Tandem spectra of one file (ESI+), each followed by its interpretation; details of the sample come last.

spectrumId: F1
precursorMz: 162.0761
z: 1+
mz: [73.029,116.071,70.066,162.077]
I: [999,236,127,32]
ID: Composition C6H12NO4+; not identified further. Confidence 0.99. RT = 8.3 min Energy setting: 35.
Peaks: 70.066 C4H8N+ (loss of C2H4O4); 73.029 C3H5O2+ (loss of C3H7NO2); 116.071 C5H10NO2+ (loss of CH2O2); 162.077 C6H12NO4+ (precursor)

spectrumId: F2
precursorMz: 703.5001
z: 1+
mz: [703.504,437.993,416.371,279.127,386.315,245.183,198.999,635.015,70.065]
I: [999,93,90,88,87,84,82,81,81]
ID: Not annotated. RT = 8.4 min Energy setting: 35.

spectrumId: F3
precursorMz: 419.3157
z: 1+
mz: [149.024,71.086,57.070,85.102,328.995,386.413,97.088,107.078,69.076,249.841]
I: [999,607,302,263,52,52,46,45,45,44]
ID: C26H43O4+ fits the precursor and fragments; [M+H]+ of C26H42O4. Structure not assigned. RT = 8.3 min Energy setting: 35.
Peaks: 57.070 C4H9+; 71.086 C5H11+; 85.102 C6H13+; 149.024 C8H5O3+

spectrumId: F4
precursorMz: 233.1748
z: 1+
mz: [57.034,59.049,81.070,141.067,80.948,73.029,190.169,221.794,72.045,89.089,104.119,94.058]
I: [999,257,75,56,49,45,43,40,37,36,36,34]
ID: Composition C12H25O4+; not identified further. Confidence 0.98. RT = 8.3 min Energy setting: 35.
Ranked candidates: C=CCOCC(C)OCC(C)OCC(C)O as [M+H]+ 5%; Tetrapropylene glycol, CC(O)COC(C)COC(C)COC(C)CO as [M+H-H2O]+ 5%; not listed 90%
Peaks: 57.034 C3H5O+ (loss of C9H20O3); 59.049 C3H7O+ (loss of C9H18O3); 73.029 C3H5O2+ (loss of C9H20O2); 81.070 C6H9+ (loss of C6H16O4)

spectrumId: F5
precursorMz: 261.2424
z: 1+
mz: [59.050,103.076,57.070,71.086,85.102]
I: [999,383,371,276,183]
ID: C15H33O3+; most likely C15H32O3 as [M+H]+. No structure assigned. Class: Organooxygen compounds. Confidence 0.97. RT = 8.4 min Energy setting: 35.
Ranked candidates for C15H32O3 [M+H]+: 1-[2-(2-methoxyethoxy)ethoxy]decane, CCCCCCCCCCOCCOCCOC 45%; not listed 55%
Peaks: 57.070 C4H9+; 59.050 C3H7O+; 71.086 C5H11+ (loss of C10H22O3); 85.102 C6H13+ (loss of C9H20O3); 103.076 C5H11O2+ (loss of C10H22O)

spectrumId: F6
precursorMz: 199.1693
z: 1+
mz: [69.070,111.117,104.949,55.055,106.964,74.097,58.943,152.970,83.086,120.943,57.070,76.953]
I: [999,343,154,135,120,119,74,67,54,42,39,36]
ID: Composition C12H23O2+; not identified further. Confidence 1.00. RT = 8.3 min Energy setting: 35.
Peaks: 55.055 C4H7+ (loss of C8H16O2); 69.070 C5H9+ (loss of C7H14O2); 83.086 C6H11+ (loss of C6H12O2); 111.117 C8H15+ (loss of C4H8O2)

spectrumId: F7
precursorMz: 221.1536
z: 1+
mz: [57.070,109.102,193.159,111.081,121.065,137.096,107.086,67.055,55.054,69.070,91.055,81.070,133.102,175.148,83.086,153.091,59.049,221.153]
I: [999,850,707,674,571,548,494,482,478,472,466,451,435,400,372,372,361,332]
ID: Composition C14H21O2+; not identified further. Confidence 1.00. RT = 8.3 min Energy setting: 35.
Peaks: 55.054 C4H7+ (loss of C10H14O2); 57.070 C4H9+ (loss of C10H12O2); 59.049 C3H7O+ (loss of C11H14O); 67.055 C5H7+ (loss of C9H14O2); 69.070 C5H9+ (loss of C9H12O2); 81.070 C6H9+ (loss of C8H12O2); 83.086 C6H11+ (loss of C8H10O2); 91.055 C7H7+ (loss of C7H14O2); 107.086 C8H11+ (loss of C6H10O2); 109.102 C8H13+ (loss of C6H8O2); 111.081 C7H11O+ (loss of C7H10O); 121.065 C8H9O+ (loss of C6H12O); 133.102 C10H13+ (loss of C4H8O2); 137.096 C9H13O+ (loss of C5H8O); 153.091 C9H13O2+ (loss of C5H8); 175.148 C13H19+ (loss of CH2O2); 193.159 C13H21O+ (loss of CO); 221.153 C14H21O2+ (precursor)

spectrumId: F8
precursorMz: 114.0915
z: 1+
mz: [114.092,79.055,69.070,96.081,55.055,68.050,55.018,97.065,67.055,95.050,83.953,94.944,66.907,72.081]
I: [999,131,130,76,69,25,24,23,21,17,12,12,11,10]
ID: Composition C6H12NO+; not identified further. Confidence 1.00. RT = 8.3 min Energy setting: 35.
Peaks: 55.018 C3H3O+ (loss of C3H9N); 55.055 C4H7+ (loss of C2H5NO); 67.055 C5H7+ (loss of CH5NO); 68.050 C4H6N+ (loss of C2H6O); 69.070 C5H9+ (loss of CH3NO); 72.081 C4H10N+ (loss of C2H2O); 79.055 C6H7+ (loss of H2O + NH3); 96.081 C6H10N+ (loss of H2O); 97.065 C6H9O+ (loss of NH3); 114.092 C6H12NO+ (precursor)

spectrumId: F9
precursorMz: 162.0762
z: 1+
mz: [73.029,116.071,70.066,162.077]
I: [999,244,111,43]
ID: Composition C6H12NO4+; not identified further. Confidence 0.99. RT = 8.2 min Energy setting: 35.
Peaks: 70.066 C4H8N+ (loss of C2H4O4); 73.029 C3H5O2+ (loss of C3H7NO2); 116.071 C5H10NO2+ (loss of CH2O2); 162.077 C6H12NO4+ (precursor)

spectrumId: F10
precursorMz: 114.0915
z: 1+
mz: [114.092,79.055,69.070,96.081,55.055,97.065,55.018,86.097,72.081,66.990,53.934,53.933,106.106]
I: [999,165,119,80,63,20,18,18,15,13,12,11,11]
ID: Composition C6H12NO+; not identified further. Confidence 1.00. RT = 8.2 min Energy setting: 35.
Peaks: 55.018 C3H3O+ (loss of C3H9N); 55.055 C4H7+ (loss of C2H5NO); 69.070 C5H9+ (loss of CH3NO); 72.081 C4H10N+ (loss of C2H2O); 79.055 C6H7+ (loss of H2O + NH3); 86.097 C5H12N+ (loss of CO); 96.081 C6H10N+ (loss of H2O); 97.065 C6H9O+ (loss of NH3); 114.092 C6H12NO+ (precursor)

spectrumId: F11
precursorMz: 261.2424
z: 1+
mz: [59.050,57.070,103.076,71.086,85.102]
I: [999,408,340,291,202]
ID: C15H33O3+; most likely C15H32O3 as [M+H]+. No structure assigned. Class: Organooxygen compounds. Confidence 0.97. RT = 8.3 min Energy setting: 35.
Ranked candidates for C15H32O3 [M+H]+: 1-[2-(2-methoxyethoxy)ethoxy]decane, CCCCCCCCCCOCCOCCOC 45%; not listed 55%
Peaks: 57.070 C4H9+; 59.050 C3H7O+; 71.086 C5H11+ (loss of C10H22O3); 85.102 C6H13+ (loss of C9H20O3); 103.076 C5H11O2+ (loss of C10H22O)

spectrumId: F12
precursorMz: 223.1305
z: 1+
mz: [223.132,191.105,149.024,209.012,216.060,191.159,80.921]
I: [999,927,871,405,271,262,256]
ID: No confident match or formula. RT = 8.4 min Energy setting: 35.

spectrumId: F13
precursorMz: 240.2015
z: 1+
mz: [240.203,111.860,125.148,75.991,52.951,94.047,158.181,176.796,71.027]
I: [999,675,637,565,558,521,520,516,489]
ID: Not annotated. RT = 8.3 min Energy setting: 35.

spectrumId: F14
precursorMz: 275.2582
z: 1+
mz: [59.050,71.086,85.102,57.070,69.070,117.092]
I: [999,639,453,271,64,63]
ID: C16H35O3+; most likely C16H34O3 as [M+H]+. No structure assigned. Confidence 0.99. RT = 8.3 min Energy setting: 35.
Ranked candidates for C16H34O3 [M+H]+: 1-(1-decoxypropan-2-yloxy)propan-2-ol, CCCCCCCCCCOCC(C)OCC(C)O 11%; CC(C)CCCC(C)CCOCC(C)OCC(C)O (in silico) 8%; not listed 81%
Peaks: 57.070 C4H9+; 59.050 C3H7O+; 69.070 C5H9+; 71.086 C5H11+; 85.102 C6H13+ (loss of C10H22O3); 117.092 C6H13O2+ (loss of C10H22O)

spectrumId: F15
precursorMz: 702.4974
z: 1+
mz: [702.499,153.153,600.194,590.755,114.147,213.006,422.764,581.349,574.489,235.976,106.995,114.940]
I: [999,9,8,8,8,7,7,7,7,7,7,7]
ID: Unassigned. RT = 8.4 min Energy setting: 35.

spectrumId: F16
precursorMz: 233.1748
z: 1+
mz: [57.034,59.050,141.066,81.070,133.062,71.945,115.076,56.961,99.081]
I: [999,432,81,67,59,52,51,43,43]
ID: Composition C12H25O4+; not identified further. Confidence 0.98. RT = 8.4 min Energy setting: 35.
Ranked candidates: C=CCOCC(C)OCC(C)OCC(C)O as [M+H]+ 5%; Tetrapropylene glycol, CC(O)COC(C)COC(C)COC(C)CO as [M+H-H2O]+ 5%; not listed 90%
Peaks: 57.034 C3H5O+ (loss of C9H20O3); 59.050 C3H7O+ (loss of C9H18O3); 81.070 C6H9+ (loss of C6H16O4); 99.081 C6H11O+ (loss of C6H14O3); 115.076 C6H11O2+ (loss of C6H14O2)

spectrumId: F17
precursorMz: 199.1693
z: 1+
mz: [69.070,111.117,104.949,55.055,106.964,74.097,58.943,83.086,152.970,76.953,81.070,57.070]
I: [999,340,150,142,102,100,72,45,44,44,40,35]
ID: Composition C12H23O2+; not identified further. Confidence 1.00. RT = 8.2 min Energy setting: 35.
Peaks: 55.055 C4H7+ (loss of C8H16O2); 69.070 C5H9+ (loss of C7H14O2); 83.086 C6H11+ (loss of C6H12O2); 111.117 C8H15+ (loss of C4H8O2)

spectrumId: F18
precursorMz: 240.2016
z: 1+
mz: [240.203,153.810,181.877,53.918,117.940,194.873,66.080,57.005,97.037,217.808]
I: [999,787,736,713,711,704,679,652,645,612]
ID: No annotation. RT = 8.4 min Energy setting: 35.

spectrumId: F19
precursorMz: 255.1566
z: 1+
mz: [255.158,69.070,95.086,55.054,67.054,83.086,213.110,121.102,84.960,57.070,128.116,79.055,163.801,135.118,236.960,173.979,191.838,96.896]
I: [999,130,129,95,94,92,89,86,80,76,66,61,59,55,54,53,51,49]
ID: Composition C12H24NaO4+; not identified further. This ion alone may not settle the call. Confidence 0.96. RT = 8.3 min Energy setting: 35.
Peaks: 55.054 C4H7+; 57.070 C4H9+ (loss of C8H15NaO4); 67.054 C5H7+ (loss of C7H17NaO4); 69.070 C5H9+ (loss of C7H15NaO4); 79.055 C6H7+ (loss of C6H17NaO4); 83.086 C6H11+ (loss of C6H13NaO4); 95.086 C7H11+ (loss of C5H13NaO4); 121.102 C9H13+ (loss of C3H11NaO4); 135.118 C10H15+ (loss of C2H9NaO4); 213.110 C9H18NaO4+ (loss of C3H6); 255.158 C12H24NaO4+ (precursor)

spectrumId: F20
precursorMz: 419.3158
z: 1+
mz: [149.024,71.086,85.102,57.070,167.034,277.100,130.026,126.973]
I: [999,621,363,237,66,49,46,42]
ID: Level 4: C26H42O4 | [M+H]+. RT = 8.3 min Energy setting: 35.
Peaks: 57.070 C4H9+; 71.086 C5H11+; 85.102 C6H13+; 149.024 C8H5O3+; 167.034 C8H7O4+

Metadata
Source: Vibrio cholerae
Instrument: Thermo Fusion Orbitrap
Method: rp pos
Strain: N16961 background
Material: bacterial cells
Run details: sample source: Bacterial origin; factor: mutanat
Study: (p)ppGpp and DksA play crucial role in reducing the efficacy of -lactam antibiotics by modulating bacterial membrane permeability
